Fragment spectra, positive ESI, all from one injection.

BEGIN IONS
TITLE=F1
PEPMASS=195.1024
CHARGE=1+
107.0859 21 C8H11+ (loss of C3H4O3)
119.0857 47 C9H11+ (loss of C2H4O3)
121.1014 26 C9H13+ (loss of C2H2O3)
125.0962 21 C8H13O+ (loss of C3H2O2)
131.0856 66 C10H11+ (loss of CH2O2 + H2O)
137.0961 27 C9H13O+ (loss of C2H2O2)
149.0961 41 C10H13O+ (loss of CH2O2)
153.0910 29 C9H13O2+ (loss of C2H2O)
167.1066 48 C10H15O2+ (loss of CO)
195.1016 100 precursor
END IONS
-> Ion formula C11H15O3+; adduct and structure open. RT 462 s.

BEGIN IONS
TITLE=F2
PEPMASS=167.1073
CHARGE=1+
84.9603 13
107.0859 14 C8H11+ (loss of C2H4O2)
121.1014 20 C9H13+ (loss of CH2O2)
123.0807 9 C8H11O+ (loss of C2H4O)
139.1118 18 C9H15O+ (loss of CO)
147.0805 13
149.0962 12 C10H13O+ (loss of H2O)
165.0701 13
165.0911 15
167.1067 100 precursor
END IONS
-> Ion formula C10H15O2+; adduct and structure open. RT 463 s.

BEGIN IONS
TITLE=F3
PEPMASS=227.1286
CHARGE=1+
121.1014 23 C9H13+ (loss of C3H6O4)
125.0963 18 C8H13O+ (loss of C4H6O3)
131.0856 36 C10H11+ (loss of C2H8O4)
133.1013 15 C10H13+ (loss of C2H6O4)
139.1118 18 C9H15O+ (loss of C3H4O3)
149.0962 31 C10H13O+ (loss of C2H6O3)
153.0910 46 C9H13O2+ (loss of C3H6O2)
167.1067 42 C10H15O2+ (loss of C2H4O2)
195.1016 100 C11H15O3+ (loss of CH4O)
213.1123 17 C11H17O4+ (loss of CH2)
END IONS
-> Likely formula C12H18O4 ([M+H]+, ion C12H19O4+). RT 463 s.

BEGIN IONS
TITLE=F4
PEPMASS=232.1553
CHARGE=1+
119.0858 17 C9H11+ (loss of C2H11NO4)
137.0962 18 C9H13O+ (loss of C2H9NO3)
145.1013 11
159.1168 11
171.0805 11
171.1169 14
173.0963 19
183.1016 12 C10H15O3+ (loss of CH7NO)
197.1173 100 C11H17O3+ (loss of H2O + NH3)
198.1206 11
END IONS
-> Likely formula C11H18O4 ([M+NH4]+, ion C11H22NO4+). RT 463 s.

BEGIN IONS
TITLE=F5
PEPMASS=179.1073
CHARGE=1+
93.0704 17 C7H9+ (loss of C4H6O2)
105.0703 26 C8H9+ (loss of C3H6O2)
107.0859 27 C8H11+ (loss of C3H4O2)
119.0858 45 C9H11+ (loss of C2H4O2)
133.1012 51 C10H13+ (loss of CH2O2)
151.1118 76 C10H15O+ (loss of CO)
161.0961 25 C11H13O+ (loss of H2O)
177.0911 33
177.1274 23
179.1066 100 precursor
END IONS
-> Ion formula C11H15O2+; adduct and structure open. RT 464 s.

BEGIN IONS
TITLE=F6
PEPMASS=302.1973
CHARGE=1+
114.1280 28
186.1489 55 C10H20NO2+ (loss of C5H8O3)
189.1273 15 C13H17O+ (loss of C2H11NO4)
207.1379 31 C13H19O2+ (loss of C2H9NO3)
217.1225 24 C14H17O2+ (loss of CH11NO3)
235.1328 49 C14H19O3+ (loss of CH9NO2)
241.1221 21
243.1016 18
243.1379 15
253.1434 100 C14H21O4+ (loss of CH7NO)
END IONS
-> Ion formula C15H28NO5+; adduct and structure open. RT 465 s.

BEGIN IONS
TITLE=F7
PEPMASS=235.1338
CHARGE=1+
119.0857 12 C9H11+ (loss of C5H8O3)
133.1012 13 C10H13+ (loss of C4H6O3)
147.0805 13 C10H11O+ (loss of C4H8O2)
161.0961 15 C11H13O+ (loss of C3H6O2)
175.0755 22 C11H11O2+ (loss of C3H8O)
175.1118 24 C12H15O+ (loss of C2H4O2)
189.1274 14 C13H17O+ (loss of CH2O2)
207.1380 20 C13H19O2+ (loss of CO)
217.1223 29 C14H17O2+ (loss of H2O)
235.1329 100 precursor
END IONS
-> Ion formula C14H19O3+; adduct and structure open. RT 465 s.

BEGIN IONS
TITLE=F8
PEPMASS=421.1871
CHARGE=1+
229.1224 20 C15H17O2+ (loss of C7H12O6)
269.1171 26 C17H17O3+ (loss of C5H12O5)
283.1326 20 C18H19O3+ (loss of C4H10O5)
301.1438 21 C18H21O4+ (loss of C4H8O4)
329.1380 23 C19H21O5+ (loss of C3H8O3)
343.1544 33 C20H23O5+ (loss of C2H6O3)
361.1642 28 C20H25O6+ (loss of C2H4O2)
389.1597 27 C21H25O7+ (loss of CH4O)
419.1687 25
421.1838 100 precursor
END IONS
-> Likely formula C22H28O8 ([M+H]+, ion C22H29O8+). RT 467 s.
Candidates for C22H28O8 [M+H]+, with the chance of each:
0.15 COC1=C(OC)C(=O)C2(C)C(C1)CC1OC(=O)CC3C(CO)=C(OC)C(=O)C2C13C
0.85 other

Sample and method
Listed for the study as a whole: Synechococcus, environmental samples
Acquired on: Q Exactive HF-X
Preparation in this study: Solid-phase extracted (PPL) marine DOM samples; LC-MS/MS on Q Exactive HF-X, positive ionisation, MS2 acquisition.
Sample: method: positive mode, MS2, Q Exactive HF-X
Title: DOM Interlab-LCMS 2021 - lab 18
